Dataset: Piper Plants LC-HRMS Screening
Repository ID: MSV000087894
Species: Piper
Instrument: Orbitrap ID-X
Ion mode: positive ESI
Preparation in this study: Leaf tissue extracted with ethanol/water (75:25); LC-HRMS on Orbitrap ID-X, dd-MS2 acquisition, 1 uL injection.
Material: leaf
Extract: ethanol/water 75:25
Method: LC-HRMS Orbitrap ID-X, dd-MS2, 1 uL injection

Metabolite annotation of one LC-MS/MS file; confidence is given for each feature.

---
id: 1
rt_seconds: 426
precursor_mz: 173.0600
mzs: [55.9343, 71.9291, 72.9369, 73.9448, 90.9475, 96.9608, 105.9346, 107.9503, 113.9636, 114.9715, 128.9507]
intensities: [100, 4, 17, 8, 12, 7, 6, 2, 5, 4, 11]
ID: Unassigned.

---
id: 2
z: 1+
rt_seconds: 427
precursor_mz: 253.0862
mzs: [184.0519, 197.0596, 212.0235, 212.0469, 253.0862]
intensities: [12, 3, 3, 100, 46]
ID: The ion is C16H13O3+. Estimated probability 1.00.
Annotated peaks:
- 253.0862 = C16H13O3+ precursor
- 212.0469 = C13H8O3+•
- 184.0519 = C12H8O2+•

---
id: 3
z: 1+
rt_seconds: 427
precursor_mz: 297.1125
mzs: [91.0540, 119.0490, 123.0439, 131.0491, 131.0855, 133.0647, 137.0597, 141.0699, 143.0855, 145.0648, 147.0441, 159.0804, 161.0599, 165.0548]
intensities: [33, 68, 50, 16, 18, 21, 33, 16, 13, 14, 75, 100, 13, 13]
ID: The ion is C18H17O4+. Estimated probability 0.99.
Annotated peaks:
- 165.0548 = C9H9O3+
- 161.0599 = C10H9O2+
- 159.0804 = C11H11O+
- 147.0441 = C9H7O2+
- 145.0648 = C10H9O+
- 143.0855 = C11H11+
- 141.0699 = C11H9+
- 137.0597 = C8H9O2+
- 133.0647 = C9H9O+
- 131.0855 = C10H11+
- 131.0491 = C9H7O+
- 123.0439 = C7H7O2+
- 119.0490 = C8H7O+
- 91.0540 = C7H7+

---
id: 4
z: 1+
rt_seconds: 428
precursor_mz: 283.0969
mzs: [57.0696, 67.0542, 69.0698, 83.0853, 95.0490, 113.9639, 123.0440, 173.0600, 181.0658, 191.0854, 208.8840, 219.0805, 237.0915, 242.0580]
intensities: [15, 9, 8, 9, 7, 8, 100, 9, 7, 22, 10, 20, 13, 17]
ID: The ion is C17H15O4+. Estimated probability 0.98.
Annotated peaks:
- 242.0580 = C14H10O4+•
- 237.0915 = C16H13O2+ loss of CH2O2
- 219.0805 = C16H11O+ loss of CH2O2 + H2O
- 191.0854 = C15H11+ loss of C2H4O4
- 173.0600 = C11H9O2+
- 123.0440 = C7H7O2+
- 95.0490 = C6H7O+
- 69.0698 = C5H9+
- 67.0542 = C5H7+
Candidates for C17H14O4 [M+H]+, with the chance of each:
- Oc1ccc(C#CCC=Cc2ccc(O)c(O)c2)cc1O 17%
- O=C1C(=Cc2ccc(O)c(O)c2)CCc2cc(O)ccc21 9%
- C=C1C=C(c2ccc(O)c(O)c2)Cc2cc(O)cc(O)c21 8%
- something else 66%

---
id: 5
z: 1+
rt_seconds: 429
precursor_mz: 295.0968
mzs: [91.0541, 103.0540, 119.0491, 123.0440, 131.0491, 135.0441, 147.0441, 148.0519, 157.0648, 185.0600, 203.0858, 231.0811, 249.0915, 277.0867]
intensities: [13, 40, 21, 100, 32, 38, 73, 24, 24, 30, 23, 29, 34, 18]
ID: The ion is C18H15O4+. Estimated probability 0.99.
Annotated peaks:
- 249.0915 = C17H13O2+ loss of CH2O2
- 231.0811 = C17H11O+ loss of CH2O2 + H2O
- 203.0858 = C16H11+ loss of C2H4O4
- 185.0600 = C12H9O2+
- 157.0648 = C11H9O+
- 148.0519 = C9H8O2+•
- 147.0441 = C9H7O2+
- 135.0441 = C8H7O2+
- 131.0491 = C9H7O+
- 123.0440 = C7H7O2+
- 119.0491 = C8H7O+
- 103.0540 = C8H7+
- 91.0541 = C7H7+

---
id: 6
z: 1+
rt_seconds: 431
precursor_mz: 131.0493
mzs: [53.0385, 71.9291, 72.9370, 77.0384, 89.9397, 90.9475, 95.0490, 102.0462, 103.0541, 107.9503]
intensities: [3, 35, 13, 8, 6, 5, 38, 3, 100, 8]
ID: The ion is C9H7O+. Estimated probability 1.00.
Annotated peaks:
- 103.0541 = C8H7+ loss of CO
- 77.0384 = C6H5+ loss of C3H2O

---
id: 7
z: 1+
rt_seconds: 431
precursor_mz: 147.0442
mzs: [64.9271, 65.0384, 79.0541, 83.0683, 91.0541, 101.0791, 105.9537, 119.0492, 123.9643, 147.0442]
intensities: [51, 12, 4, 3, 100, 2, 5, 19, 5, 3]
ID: The ion is C9H7O2+. Estimated probability 1.00.
Annotated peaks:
- 147.0442 = C9H7O2+ precursor
- 119.0492 = C8H7O+ loss of CO
- 91.0541 = C7H7+ loss of C2O2
- 65.0384 = C5H5+ loss of C4H2O2

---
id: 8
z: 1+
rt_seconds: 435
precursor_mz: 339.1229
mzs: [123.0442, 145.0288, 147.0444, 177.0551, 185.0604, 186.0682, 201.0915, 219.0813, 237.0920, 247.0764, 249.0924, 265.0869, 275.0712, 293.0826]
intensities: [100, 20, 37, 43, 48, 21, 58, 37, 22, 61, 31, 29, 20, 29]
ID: The ion is C20H19O5+. Estimated probability 0.98.
Annotated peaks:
- 201.0915 = C13H13O2+
- 186.0682 = C12H10O2+•
- 185.0604 = C12H9O2+
- 177.0551 = C10H9O3+
- 147.0444 = C9H7O2+
- 145.0288 = C9H5O2+
- 123.0442 = C7H7O2+

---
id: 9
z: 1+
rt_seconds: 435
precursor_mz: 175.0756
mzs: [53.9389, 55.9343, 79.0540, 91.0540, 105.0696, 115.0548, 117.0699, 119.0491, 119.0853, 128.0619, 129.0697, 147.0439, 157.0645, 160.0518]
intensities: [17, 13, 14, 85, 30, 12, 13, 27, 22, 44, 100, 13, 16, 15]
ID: The ion is C11H11O2+. Estimated probability 1.00.
Annotated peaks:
- 160.0518 = C10H8O2+•
- 157.0645 = C11H9O+ loss of H2O
- 147.0439 = C9H7O2+ loss of C2H4
- 129.0697 = C10H9+ loss of CH2O2
- 128.0619 = C10H8+•
- 119.0853 = C9H11+ loss of C2O2
- 119.0491 = C8H7O+ loss of C3H4O
- 117.0699 = C9H9+ loss of C2H2O2
- 115.0548 = C9H7+ loss of C2H4O2
- 105.0696 = C8H9+ loss of C3H2O2
- 91.0540 = C7H7+ loss of C4H4O2
- 79.0540 = C6H7+ loss of C5H4O2

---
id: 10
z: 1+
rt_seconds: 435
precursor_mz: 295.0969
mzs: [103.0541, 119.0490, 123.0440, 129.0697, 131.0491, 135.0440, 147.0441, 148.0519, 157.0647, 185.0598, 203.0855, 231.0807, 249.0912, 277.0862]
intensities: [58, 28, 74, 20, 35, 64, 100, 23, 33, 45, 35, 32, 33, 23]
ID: The ion is C18H15O4+. Estimated probability 0.99.
Annotated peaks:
- 277.0862 = C18H13O3+ loss of H2O
- 249.0912 = C17H13O2+ loss of CH2O2
- 231.0807 = C17H11O+ loss of CH2O2 + H2O
- 203.0855 = C16H11+ loss of C2H4O4
- 185.0598 = C12H9O2+
- 157.0647 = C11H9O+
- 148.0519 = C9H8O2+•
- 147.0441 = C9H7O2+
- 135.0440 = C8H7O2+
- 131.0491 = C9H7O+
- 129.0697 = C10H9+
- 123.0440 = C7H7O2+
- 119.0490 = C8H7O+
- 103.0541 = C8H7+

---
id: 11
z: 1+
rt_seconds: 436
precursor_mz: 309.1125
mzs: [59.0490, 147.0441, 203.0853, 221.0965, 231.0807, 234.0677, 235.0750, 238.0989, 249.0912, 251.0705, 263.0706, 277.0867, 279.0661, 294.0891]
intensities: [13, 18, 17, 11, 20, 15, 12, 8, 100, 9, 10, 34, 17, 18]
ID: The ion is C19H17O4+. Estimated probability 1.00.
Annotated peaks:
- 294.0891 = C18H14O4+•
- 263.0706 = C17H11O3+ loss of C2H6O
- 251.0705 = C16H11O3+ loss of C3H6O
- 249.0912 = C17H13O2+ loss of C2H4O2
- 235.0750 = C16H11O2+ loss of C3H6O2
- 234.0677 = C16H10O2+•
- 231.0807 = C17H11O+ loss of C2H6O3
- 221.0965 = C16H13O+ loss of C3H4O3
- 203.0853 = C16H11+
- 147.0441 = C9H7O2+
- 59.0490 = C3H7O+

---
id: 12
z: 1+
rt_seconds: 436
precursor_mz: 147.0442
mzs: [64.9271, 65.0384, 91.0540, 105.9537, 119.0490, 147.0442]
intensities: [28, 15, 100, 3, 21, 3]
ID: The ion is C9H7O2+. Estimated probability 1.00.
Annotated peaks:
- 147.0442 = C9H7O2+ precursor
- 119.0490 = C8H7O+ loss of CO
- 91.0540 = C7H7+ loss of C2O2
- 65.0384 = C5H5+ loss of C4H2O2

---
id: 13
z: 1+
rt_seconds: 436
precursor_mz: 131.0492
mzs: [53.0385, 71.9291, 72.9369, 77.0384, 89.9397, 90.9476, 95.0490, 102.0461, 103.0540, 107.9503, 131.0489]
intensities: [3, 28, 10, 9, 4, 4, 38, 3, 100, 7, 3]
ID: The ion is C9H7O+. Estimated probability 1.00.
Annotated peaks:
- 131.0489 = C9H7O+ precursor
- 103.0540 = C8H7+ loss of CO
- 77.0384 = C6H5+ loss of C3H2O

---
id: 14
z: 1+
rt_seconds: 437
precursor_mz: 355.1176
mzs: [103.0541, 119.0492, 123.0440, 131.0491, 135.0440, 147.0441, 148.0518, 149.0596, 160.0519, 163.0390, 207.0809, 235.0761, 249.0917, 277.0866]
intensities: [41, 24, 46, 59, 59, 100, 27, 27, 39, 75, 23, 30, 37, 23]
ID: The ion is C20H19O6+. Estimated probability 0.93.
Annotated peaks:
- 235.0761 = C16H11O2+
- 207.0809 = C15H11O+
- 163.0390 = C9H7O3+
- 160.0519 = C10H8O2+•
- 149.0596 = C9H9O2+
- 148.0518 = C9H8O2+•
- 147.0441 = C9H7O2+
- 135.0440 = C8H7O2+
- 131.0491 = C9H7O+
- 123.0440 = C7H7O2+
- 119.0492 = C8H7O+
- 103.0541 = C8H7+

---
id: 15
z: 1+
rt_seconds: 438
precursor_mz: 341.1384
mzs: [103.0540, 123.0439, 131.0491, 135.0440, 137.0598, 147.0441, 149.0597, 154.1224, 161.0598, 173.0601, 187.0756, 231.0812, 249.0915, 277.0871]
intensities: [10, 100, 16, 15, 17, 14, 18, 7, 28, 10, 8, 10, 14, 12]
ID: The ion is C20H21O5+. Estimated probability 0.93.
Annotated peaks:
- 249.0915 = C17H13O2+ loss of C3H8O3
- 231.0812 = C17H11O+
- 187.0756 = C12H11O2+
- 173.0601 = C11H9O2+
- 161.0598 = C10H9O2+
- 149.0597 = C9H9O2+
- 147.0441 = C9H7O2+
- 137.0598 = C8H9O2+
- 135.0440 = C8H7O2+
- 131.0491 = C9H7O+
- 123.0439 = C7H7O2+
- 103.0540 = C8H7+

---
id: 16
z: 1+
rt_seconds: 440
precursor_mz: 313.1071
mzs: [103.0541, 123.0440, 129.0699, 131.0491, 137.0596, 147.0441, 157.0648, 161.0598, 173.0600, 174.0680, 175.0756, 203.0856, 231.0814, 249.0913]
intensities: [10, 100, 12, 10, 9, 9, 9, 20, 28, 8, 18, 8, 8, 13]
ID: The ion is C18H17O5+. Estimated probability 0.99.
Annotated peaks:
- 249.0913 = C17H13O2+ loss of CH2O2 + H2O
- 203.0856 = C16H11+
- 175.0756 = C11H11O2+
- 173.0600 = C11H9O2+
- 161.0598 = C10H9O2+
- 157.0648 = C11H9O+
- 147.0441 = C9H7O2+
- 137.0596 = C8H9O2+
- 131.0491 = C9H7O+
- 129.0699 = C10H9+
- 123.0440 = C7H7O2+
- 103.0541 = C8H7+

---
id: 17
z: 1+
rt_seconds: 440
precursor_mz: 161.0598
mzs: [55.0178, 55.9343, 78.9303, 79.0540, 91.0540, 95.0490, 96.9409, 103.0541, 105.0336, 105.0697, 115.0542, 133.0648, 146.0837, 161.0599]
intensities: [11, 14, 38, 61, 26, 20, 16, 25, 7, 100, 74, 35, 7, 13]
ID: The ion is C10H9O2+. Estimated probability 1.00.
Annotated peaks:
- 161.0599 = C10H9O2+ precursor
- 133.0648 = C9H9O+ loss of CO
- 115.0542 = C9H7+ loss of CH2O2
- 105.0697 = C8H9+ loss of C2O2
- 105.0336 = C7H5O+ loss of C3H4O
- 103.0541 = C8H7+ loss of C2H2O2
- 95.0490 = C6H7O+ loss of C4H2O
- 91.0540 = C7H7+ loss of C3H2O2
- 79.0540 = C6H7+ loss of C4H2O2
- 55.0178 = C3H3O+

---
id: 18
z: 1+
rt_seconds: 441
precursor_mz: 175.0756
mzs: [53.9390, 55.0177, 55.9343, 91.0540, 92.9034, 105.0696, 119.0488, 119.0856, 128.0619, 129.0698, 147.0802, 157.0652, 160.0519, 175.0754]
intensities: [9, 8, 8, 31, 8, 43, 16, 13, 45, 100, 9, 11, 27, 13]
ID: The ion is C11H11O2+. Estimated probability 1.00.
Annotated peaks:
- 175.0754 = C11H11O2+ precursor
- 160.0519 = C10H8O2+•
- 157.0652 = C11H9O+ loss of H2O
- 147.0802 = C10H11O+ loss of CO
- 129.0698 = C10H9+ loss of CH2O2
- 128.0619 = C10H8+•
- 119.0856 = C9H11+ loss of C2O2
- 119.0488 = C8H7O+ loss of C3H4O
- 105.0696 = C8H9+ loss of C3H2O2
- 91.0540 = C7H7+ loss of C4H4O2
- 55.0177 = C3H3O+

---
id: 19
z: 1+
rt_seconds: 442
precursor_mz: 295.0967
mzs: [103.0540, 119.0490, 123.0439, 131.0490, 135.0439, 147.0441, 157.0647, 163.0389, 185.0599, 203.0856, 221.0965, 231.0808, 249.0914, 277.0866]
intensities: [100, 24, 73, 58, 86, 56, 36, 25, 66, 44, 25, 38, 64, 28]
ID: The ion is C18H15O4+. Estimated probability 0.99.
Annotated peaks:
- 249.0914 = C17H13O2+ loss of CH2O2
- 231.0808 = C17H11O+ loss of CH2O2 + H2O
- 221.0965 = C16H13O+ loss of C2H2O3
- 203.0856 = C16H11+ loss of C2H4O4
- 185.0599 = C12H9O2+
- 163.0389 = C9H7O3+
- 157.0647 = C11H9O+
- 147.0441 = C9H7O2+
- 135.0439 = C8H7O2+
- 131.0490 = C9H7O+
- 123.0439 = C7H7O2+
- 119.0490 = C8H7O+
- 103.0540 = C8H7+

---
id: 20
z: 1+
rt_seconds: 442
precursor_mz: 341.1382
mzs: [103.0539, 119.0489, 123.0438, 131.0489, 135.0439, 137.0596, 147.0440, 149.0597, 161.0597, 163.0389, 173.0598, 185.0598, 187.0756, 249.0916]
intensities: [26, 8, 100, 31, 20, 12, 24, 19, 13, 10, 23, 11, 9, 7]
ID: The ion is C20H21O5+. Estimated probability 1.00.
Annotated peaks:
- 249.0916 = C17H13O2+ loss of C3H8O3
- 187.0756 = C12H11O2+
- 185.0598 = C12H9O2+
- 173.0598 = C11H9O2+
- 163.0389 = C9H7O3+
- 161.0597 = C10H9O2+
- 149.0597 = C9H9O2+
- 147.0440 = C9H7O2+
- 137.0596 = C8H9O2+
- 135.0439 = C8H7O2+
- 131.0489 = C9H7O+
- 123.0438 = C7H7O2+
- 119.0489 = C8H7O+
- 103.0539 = C8H7+

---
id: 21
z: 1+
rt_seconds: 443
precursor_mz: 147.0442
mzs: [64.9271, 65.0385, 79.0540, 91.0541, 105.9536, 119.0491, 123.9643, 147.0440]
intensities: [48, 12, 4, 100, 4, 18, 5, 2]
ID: The ion is C9H7O2+. Estimated probability 1.00.
Annotated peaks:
- 147.0440 = C9H7O2+ precursor
- 119.0491 = C8H7O+ loss of CO
- 91.0541 = C7H7+ loss of C2O2
- 65.0385 = C5H5+ loss of C4H2O2

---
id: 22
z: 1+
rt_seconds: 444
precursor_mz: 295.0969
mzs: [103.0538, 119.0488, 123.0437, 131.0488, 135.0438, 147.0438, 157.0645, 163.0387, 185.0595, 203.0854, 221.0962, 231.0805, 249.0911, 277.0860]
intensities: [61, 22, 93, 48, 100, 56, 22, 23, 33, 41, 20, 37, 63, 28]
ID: The ion is C18H15O4+. Estimated probability 0.99.
Annotated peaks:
- 277.0860 = C18H13O3+ loss of H2O
- 249.0911 = C17H13O2+ loss of CH2O2
- 231.0805 = C17H11O+ loss of CH2O2 + H2O
- 221.0962 = C16H13O+ loss of C2H2O3
- 203.0854 = C16H11+ loss of C2H4O4
- 185.0595 = C12H9O2+
- 163.0387 = C9H7O3+
- 157.0645 = C11H9O+
- 147.0438 = C9H7O2+
- 135.0438 = C8H7O2+
- 131.0488 = C9H7O+
- 123.0437 = C7H7O2+
- 119.0488 = C8H7O+
- 103.0538 = C8H7+

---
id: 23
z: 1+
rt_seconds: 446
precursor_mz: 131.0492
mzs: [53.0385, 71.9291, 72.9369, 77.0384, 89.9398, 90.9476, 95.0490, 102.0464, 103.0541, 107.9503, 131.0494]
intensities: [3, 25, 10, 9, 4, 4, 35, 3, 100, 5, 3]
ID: The ion is C9H7O+. May be an in-source fragment. Estimated probability 1.00.
Annotated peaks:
- 131.0494 = C9H7O+ precursor
- 103.0541 = C8H7+ loss of CO
- 77.0384 = C6H5+ loss of C3H2O

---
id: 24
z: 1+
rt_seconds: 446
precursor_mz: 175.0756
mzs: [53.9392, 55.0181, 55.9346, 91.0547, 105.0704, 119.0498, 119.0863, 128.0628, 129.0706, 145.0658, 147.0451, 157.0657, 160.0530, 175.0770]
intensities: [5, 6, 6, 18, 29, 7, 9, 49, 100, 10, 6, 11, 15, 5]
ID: The ion is C11H11O2+. Another ion of the same compound would help confirm this. Estimated probability 0.95.
Annotated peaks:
- 175.0770 = C11H11O2+ precursor
- 129.0706 = C10H9+ loss of CH2O2
- 128.0628 = C10H8+•
- 119.0863 = C9H11+ loss of C2O2
- 119.0498 = C8H7O+ loss of C3H4O
- 105.0704 = C8H9+ loss of C3H2O2
- 91.0547 = C7H7+ loss of C4H4O2
- 55.0181 = C3H3O+

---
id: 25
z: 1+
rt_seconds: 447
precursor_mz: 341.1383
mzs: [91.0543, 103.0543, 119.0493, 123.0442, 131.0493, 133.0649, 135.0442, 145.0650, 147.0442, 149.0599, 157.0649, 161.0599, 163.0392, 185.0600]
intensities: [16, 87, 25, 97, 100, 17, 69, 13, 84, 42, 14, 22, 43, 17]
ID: The ion is C20H21O5+. Estimated probability 1.00.
Annotated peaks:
- 185.0600 = C12H9O2+
- 163.0392 = C9H7O3+
- 161.0599 = C10H9O2+
- 157.0649 = C11H9O+
- 149.0599 = C9H9O2+
- 147.0442 = C9H7O2+
- 145.0650 = C10H9O+
- 135.0442 = C8H7O2+
- 133.0649 = C9H9O+
- 131.0493 = C9H7O+
- 123.0442 = C7H7O2+
- 119.0493 = C8H7O+
- 103.0543 = C8H7+
- 91.0543 = C7H7+

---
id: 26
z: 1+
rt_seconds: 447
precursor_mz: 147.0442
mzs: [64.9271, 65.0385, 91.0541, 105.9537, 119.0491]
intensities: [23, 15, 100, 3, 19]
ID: The ion is C9H7O2+. Estimated probability 1.00.
Annotated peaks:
- 119.0491 = C8H7O+ loss of CO
- 91.0541 = C7H7+ loss of C2O2
- 65.0385 = C5H5+ loss of C4H2O2

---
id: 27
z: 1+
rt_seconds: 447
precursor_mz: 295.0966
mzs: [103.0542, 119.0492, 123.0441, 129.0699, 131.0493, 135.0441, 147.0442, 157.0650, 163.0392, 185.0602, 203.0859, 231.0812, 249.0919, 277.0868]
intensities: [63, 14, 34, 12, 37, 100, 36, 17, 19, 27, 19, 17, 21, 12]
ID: The ion is C18H15O4+. Estimated probability 0.99.
Annotated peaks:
- 203.0859 = C16H11+ loss of C2H4O4
- 185.0602 = C12H9O2+
- 163.0392 = C9H7O3+
- 157.0650 = C11H9O+
- 147.0442 = C9H7O2+
- 135.0441 = C8H7O2+
- 131.0493 = C9H7O+
- 129.0699 = C10H9+
- 123.0441 = C7H7O2+
- 119.0492 = C8H7O+
- 103.0542 = C8H7+

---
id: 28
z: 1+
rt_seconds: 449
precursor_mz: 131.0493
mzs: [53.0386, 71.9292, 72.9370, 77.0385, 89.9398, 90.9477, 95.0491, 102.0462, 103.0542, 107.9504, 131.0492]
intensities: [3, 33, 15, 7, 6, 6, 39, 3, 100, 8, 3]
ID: The ion is C9H7O+. Estimated probability 1.00.
Annotated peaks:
- 131.0492 = C9H7O+ precursor
- 103.0542 = C8H7+ loss of CO
- 77.0385 = C6H5+ loss of C3H2O

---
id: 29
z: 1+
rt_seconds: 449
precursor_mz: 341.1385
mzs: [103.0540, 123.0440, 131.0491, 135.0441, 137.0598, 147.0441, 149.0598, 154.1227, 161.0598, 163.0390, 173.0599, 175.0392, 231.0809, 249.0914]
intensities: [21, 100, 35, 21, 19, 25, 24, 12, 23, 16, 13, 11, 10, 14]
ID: The ion is C20H21O5+. Estimated probability 1.00.
Annotated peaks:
- 249.0914 = C17H13O2+ loss of C3H8O3
- 231.0809 = C17H11O+
- 175.0392 = C10H7O3+
- 173.0599 = C11H9O2+
- 163.0390 = C9H7O3+
- 161.0598 = C10H9O2+
- 149.0598 = C9H9O2+
- 147.0441 = C9H7O2+
- 137.0598 = C8H9O2+
- 135.0441 = C8H7O2+
- 131.0491 = C9H7O+
- 123.0440 = C7H7O2+
- 103.0540 = C8H7+

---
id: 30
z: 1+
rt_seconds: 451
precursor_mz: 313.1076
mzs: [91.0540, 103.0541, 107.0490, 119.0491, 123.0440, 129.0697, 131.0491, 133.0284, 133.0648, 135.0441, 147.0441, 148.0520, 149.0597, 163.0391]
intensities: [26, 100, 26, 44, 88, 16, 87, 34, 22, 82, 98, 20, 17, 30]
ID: The ion is C18H17O5+. Estimated probability 1.00.
Annotated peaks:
- 163.0391 = C9H7O3+
- 149.0597 = C9H9O2+
- 148.0520 = C9H8O2+•
- 147.0441 = C9H7O2+
- 135.0441 = C8H7O2+
- 133.0648 = C9H9O+
- 133.0284 = C8H5O2+
- 131.0491 = C9H7O+
- 129.0697 = C10H9+
- 123.0440 = C7H7O2+
- 119.0491 = C8H7O+
- 107.0490 = C7H7O+
- 103.0541 = C8H7+
- 91.0540 = C7H7+

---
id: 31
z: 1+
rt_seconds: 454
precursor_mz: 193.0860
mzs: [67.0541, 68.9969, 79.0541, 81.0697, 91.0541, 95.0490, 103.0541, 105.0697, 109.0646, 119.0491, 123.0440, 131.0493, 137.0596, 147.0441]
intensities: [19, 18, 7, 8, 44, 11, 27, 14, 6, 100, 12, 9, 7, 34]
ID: C11H13O3+; most likely C11H12O3 as [M+H]+. No structure assigned. Estimated probability 0.71.
Annotated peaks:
- 147.0441 = C9H7O2+ loss of C2H6O
- 137.0596 = C8H9O2+ loss of C3H4O
- 131.0493 = C9H7O+ loss of C2H6O2
- 123.0440 = C7H7O2+ loss of C4H6O
- 119.0491 = C8H7O+ loss of C3H6O2
- 109.0646 = C7H9O+ loss of C4H4O2
- 105.0697 = C8H9+ loss of C3H4O3
- 103.0541 = C8H7+ loss of C3H6O3
- 95.0490 = C6H7O+ loss of C5H6O2
- 91.0541 = C7H7+
- 81.0697 = C6H9+
- 79.0541 = C6H7+
- 68.9969 = C3HO2+
- 67.0541 = C5H7+

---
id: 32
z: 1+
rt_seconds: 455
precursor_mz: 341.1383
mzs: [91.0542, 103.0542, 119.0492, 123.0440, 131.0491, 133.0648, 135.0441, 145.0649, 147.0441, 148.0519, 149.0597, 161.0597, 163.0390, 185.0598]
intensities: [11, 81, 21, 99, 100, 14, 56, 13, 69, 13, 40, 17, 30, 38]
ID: The ion is C20H21O5+. Estimated probability 1.00.
Annotated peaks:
- 185.0598 = C12H9O2+
- 163.0390 = C9H7O3+
- 161.0597 = C10H9O2+
- 149.0597 = C9H9O2+
- 148.0519 = C9H8O2+•
- 147.0441 = C9H7O2+
- 145.0649 = C10H9O+
- 135.0441 = C8H7O2+
- 133.0648 = C9H9O+
- 131.0491 = C9H7O+
- 123.0440 = C7H7O2+
- 119.0492 = C8H7O+
- 103.0542 = C8H7+
- 91.0542 = C7H7+

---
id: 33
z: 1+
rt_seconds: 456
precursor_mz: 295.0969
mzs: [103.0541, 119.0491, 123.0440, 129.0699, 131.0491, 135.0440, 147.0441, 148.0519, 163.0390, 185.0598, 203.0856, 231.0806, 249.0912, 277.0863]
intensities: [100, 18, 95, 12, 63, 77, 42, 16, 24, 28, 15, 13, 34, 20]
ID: The ion is C18H15O4+. Estimated probability 0.99.
Annotated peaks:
- 277.0863 = C18H13O3+ loss of H2O
- 249.0912 = C17H13O2+ loss of CH2O2
- 231.0806 = C17H11O+ loss of CH2O2 + H2O
- 203.0856 = C16H11+ loss of C2H4O4
- 185.0598 = C12H9O2+
- 163.0390 = C9H7O3+
- 148.0519 = C9H8O2+•
- 147.0441 = C9H7O2+
- 135.0440 = C8H7O2+
- 131.0491 = C9H7O+
- 129.0699 = C10H9+
- 123.0440 = C7H7O2+
- 119.0491 = C8H7O+
- 103.0541 = C8H7+
